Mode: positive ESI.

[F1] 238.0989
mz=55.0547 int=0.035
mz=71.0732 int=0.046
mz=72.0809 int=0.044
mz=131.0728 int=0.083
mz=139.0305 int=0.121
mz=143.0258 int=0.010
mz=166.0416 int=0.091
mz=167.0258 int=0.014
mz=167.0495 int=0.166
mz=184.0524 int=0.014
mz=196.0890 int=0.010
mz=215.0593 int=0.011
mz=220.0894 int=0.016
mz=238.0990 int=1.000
The ion is C13H17ClNO+. Class: Oxazinanes. Retention 227 s.
Fragment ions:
  55.0547: C4H7+
  72.0809: C4H10N+
  131.0728: C9H9N+•
  139.0305: C8H8Cl+
  143.0258: C7H8ClO+
  166.0416: C9H9ClN+
  167.0258: C9H8ClO+
  167.0495: C9H10ClN+•
  184.0524: C9H11ClNO+
  196.0890: C11H15ClN+
  220.0894: C13H15ClN+
  238.0990: C13H17ClNO+ precursor

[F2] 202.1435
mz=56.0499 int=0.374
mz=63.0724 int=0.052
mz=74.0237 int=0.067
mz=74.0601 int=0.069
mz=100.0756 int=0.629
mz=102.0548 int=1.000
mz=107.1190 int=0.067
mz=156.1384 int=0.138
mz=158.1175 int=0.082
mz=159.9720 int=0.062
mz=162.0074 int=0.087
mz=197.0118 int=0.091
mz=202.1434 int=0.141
Ion C10H20NO3+, likely [M+H]+ of C10H19NO3; structure open. Class: Carboxylic acids and derivatives. Retention 228 s.
Fragment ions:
  56.0499: C3H6N+
  74.0237: C2H4NO2+
  74.0601: C3H8NO+
  100.0756: C5H10NO+
  102.0548: C4H8NO2+
  156.1384: C9H18NO+
  158.1175: C8H16NO2+
  202.1434: C10H20NO3+ precursor
Chance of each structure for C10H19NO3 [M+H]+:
  CC(=O)CC(C)NC(C(=O)O)C(C)C 9%
  N-(5-Methyl-3-oxohexyl)alanine, CC(C)CC(=O)CCNC(C)C(=O)O 7%
  CC(C)CC(NC(C)CC=O)C(=O)O (in silico) 3%
  something else 81%

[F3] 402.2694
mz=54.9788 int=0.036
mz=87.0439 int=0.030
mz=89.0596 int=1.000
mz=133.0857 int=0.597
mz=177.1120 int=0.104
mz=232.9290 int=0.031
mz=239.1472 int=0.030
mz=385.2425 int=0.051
Ion C17H40NO9+, likely [M+NH4]+ of C17H36O9; structure open. Class: Organooxygen compounds. Retention 229 s.
Fragment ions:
  89.0596: C4H9O2+
  133.0857: C6H13O3+
  177.1120: C8H17O4+
  385.2425: C17H37O9+
Chance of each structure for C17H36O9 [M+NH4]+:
  COCCOCCOCCOCCOCCOCCOCCOCCO 23%
  OCCOCCOCCOCCCOCCOCCOCCOCCO (in silico) 6%
  OCCOCCOCCCOCCOCCOCCOCCOCCO (in silico) 3%
  something else 68%

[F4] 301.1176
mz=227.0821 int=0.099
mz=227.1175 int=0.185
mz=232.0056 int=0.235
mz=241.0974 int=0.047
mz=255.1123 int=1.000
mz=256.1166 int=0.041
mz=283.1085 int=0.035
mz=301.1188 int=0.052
Ion C16H17N2O4+, likely [M+H]+ of C16H16N2O4; structure open. Retention 230 s.
Fragment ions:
  227.0821: C13H11N2O2+
  227.1175: C14H15N2O+
  241.0974: C14H13N2O2+
  255.1123: C15H15N2O2+
  301.1188: C16H17N2O4+ precursor

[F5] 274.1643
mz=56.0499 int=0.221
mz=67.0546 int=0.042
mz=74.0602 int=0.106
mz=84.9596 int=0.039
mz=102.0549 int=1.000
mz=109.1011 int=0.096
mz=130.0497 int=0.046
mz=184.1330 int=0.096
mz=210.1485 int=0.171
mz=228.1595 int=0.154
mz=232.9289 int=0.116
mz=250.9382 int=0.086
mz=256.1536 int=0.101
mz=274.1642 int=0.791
Ion C13H24NO5+, likely [M+H]+ of C13H23NO5; structure open. Class: Carboxylic acids and derivatives. Retention 232 s.
Fragment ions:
  56.0499: C3H6N+
  67.0546: C5H7+
  74.0602: C3H8NO+
  102.0549: C4H8NO2+
  109.1011: C8H13+
  130.0497: C5H8NO3+
  184.1330: C10H18NO2+
  210.1485: C12H20NO2+
  228.1595: C12H22NO3+
  256.1536: C13H22NO4+
  274.1642: C13H24NO5+ precursor

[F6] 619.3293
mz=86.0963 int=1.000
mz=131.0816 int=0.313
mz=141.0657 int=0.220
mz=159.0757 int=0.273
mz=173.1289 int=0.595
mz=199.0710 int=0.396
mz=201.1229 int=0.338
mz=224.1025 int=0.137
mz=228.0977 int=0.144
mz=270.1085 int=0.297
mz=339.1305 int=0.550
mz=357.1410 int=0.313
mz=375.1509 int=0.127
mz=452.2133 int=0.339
Ion C26H47N6O11+, likely [M+H]+ of C26H46N6O11; structure open. Retention 234 s.
Fragment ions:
  86.0963: C5H12N+
  131.0816: C5H11N2O2+
  141.0657: C6H9N2O2+
  159.0757: C6H11N2O3+
  173.1289: C8H17N2O2+
  199.0710: C8H11N2O4+
  201.1229: C9H17N2O3+
  224.1025: C10H14N3O3+
  228.0977: C9H14N3O4+
  270.1085: C11H16N3O5+
  339.1305: C14H19N4O6+
  357.1410: C14H21N4O7+
  375.1509: C14H23N4O8+
  452.2133: C19H34NO11+

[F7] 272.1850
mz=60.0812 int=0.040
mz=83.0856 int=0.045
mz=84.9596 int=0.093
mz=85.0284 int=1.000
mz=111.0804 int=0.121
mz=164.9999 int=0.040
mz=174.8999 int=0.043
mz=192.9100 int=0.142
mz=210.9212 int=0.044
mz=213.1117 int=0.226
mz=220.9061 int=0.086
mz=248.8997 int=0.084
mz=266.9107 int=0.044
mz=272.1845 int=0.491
Fragments are those of a acylcarnitine. Mass fits CAR 7:1, C14H25NO4, as [M+H]+. The chain is known only by its carbons and double bonds. Retention 235 s.
Fragment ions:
  60.0812: C3H10N+
  83.0856: C6H11+
  85.0284: C4H5O2+
  111.0804: C7H11O+
  213.1117: C11H17O4+
  272.1845: C14H26NO4+ precursor

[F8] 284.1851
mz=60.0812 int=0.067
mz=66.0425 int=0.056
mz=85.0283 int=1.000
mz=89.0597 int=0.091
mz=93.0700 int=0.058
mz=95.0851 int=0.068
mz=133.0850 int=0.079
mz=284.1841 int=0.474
The ion is C15H26NO4+. Class: Fatty Acyls. Retention 239 s.
Fragment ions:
  60.0812: C3H10N+
  85.0283: C4H5O2+
  93.0700: C7H9+
  95.0851: C7H11+
  284.1841: C15H26NO4+ precursor

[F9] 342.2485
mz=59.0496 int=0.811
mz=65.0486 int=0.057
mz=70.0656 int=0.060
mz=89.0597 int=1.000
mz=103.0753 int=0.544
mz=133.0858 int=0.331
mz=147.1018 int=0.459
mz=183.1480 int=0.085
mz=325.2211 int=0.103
Ion C15H36NO7+, likely [M+NH4]+ of C15H32O7; structure open. Class: Organooxygen compounds. Retention 240 s.
Fragment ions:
  59.0496: C3H7O+
  89.0597: C4H9O2+
  103.0753: C5H11O2+
  133.0858: C6H13O3+
  147.1018: C7H15O3+
  325.2211: C15H33O7+
Chance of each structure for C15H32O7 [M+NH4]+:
  CCOCCOCCOCCOCCOCCOCCOC 11%
  COCCOCCCOCCOCCOCCOCCOC (in silico) 8%
  OCCCOCCCOCCCOCCOCCOCCO (in silico) 3%
  something else 78%

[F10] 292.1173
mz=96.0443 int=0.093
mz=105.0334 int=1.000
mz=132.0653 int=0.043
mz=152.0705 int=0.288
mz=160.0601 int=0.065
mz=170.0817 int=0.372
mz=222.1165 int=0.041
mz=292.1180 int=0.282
The ion is C15H18NO5+. Class: Benzene and substituted derivatives. Retention 242 s.
Fragment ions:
  96.0443: C5H6NO+
  105.0334: C7H5O+
  132.0653: C5H10NO3+
  152.0705: C8H10NO2+
  160.0601: C6H10NO4+
  170.0817: C8H12NO3+
  292.1180: C15H18NO5+ precursor

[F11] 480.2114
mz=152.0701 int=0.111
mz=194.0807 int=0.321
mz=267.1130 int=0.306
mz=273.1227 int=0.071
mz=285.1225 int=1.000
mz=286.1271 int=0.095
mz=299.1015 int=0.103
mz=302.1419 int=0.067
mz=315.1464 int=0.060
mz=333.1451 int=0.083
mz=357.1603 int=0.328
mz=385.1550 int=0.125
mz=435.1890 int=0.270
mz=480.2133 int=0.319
Ion C26H30N3O6+, likely [M+H]+ of C26H29N3O6; structure open. Class: Tetrapyrroles and derivatives. Retention 243 s.
Fragment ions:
  152.0701: C8H10NO2+
  194.0807: C10H12NO3+
  267.1130: C16H15N2O2+
  273.1227: C15H17N2O3+
  285.1225: C16H17N2O3+
  299.1015: C16H15N2O4+
  333.1451: C17H21N2O5+
  357.1603: C23H21N2O2+
  385.1550: C24H21N2O3+
  480.2133: C26H30N3O6+ precursor
Chance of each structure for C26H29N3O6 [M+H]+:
  C=CC1=C(C)C(=Cc2[nH]c(Cc3[nH]c(C=O)c(C)c3CCC(=O)O)c(CCC(=O)O)c2C)NC1=O 11%
  C=CC1=C(C)C(=O)NC1=Cc1[nH]c(Cc2[nH]c(C=O)c(C)c2CCC(=O)O)c(CCC(=O)O)c1C 9%
  something else 80%

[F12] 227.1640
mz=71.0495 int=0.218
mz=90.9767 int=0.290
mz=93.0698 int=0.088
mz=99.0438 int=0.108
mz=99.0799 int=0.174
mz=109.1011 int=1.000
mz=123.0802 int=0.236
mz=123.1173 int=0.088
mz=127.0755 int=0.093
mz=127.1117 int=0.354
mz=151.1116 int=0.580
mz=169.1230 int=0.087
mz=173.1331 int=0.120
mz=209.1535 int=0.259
The ion is C13H23O3+. Retention 244 s.
Fragment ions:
  71.0495: C4H7O+
  93.0698: C7H9+
  99.0438: C5H7O2+
  99.0799: C6H11O+
  109.1011: C8H13+
  123.0802: C8H11O+
  123.1173: C9H15+
  127.0755: C7H11O2+
  127.1117: C8H15O+
  151.1116: C10H15O+
  169.1230: C10H17O2+
  173.1331: C13H17+
  209.1535: C13H21O2+

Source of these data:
Organism: Homo sapiens
MS platform: Q Exactive
Method: Kinetex 2.6 um C18
Material: serum (NIST SRM 1950)
Dose: dilution factor 1
Extract: 80% ethanol
Title: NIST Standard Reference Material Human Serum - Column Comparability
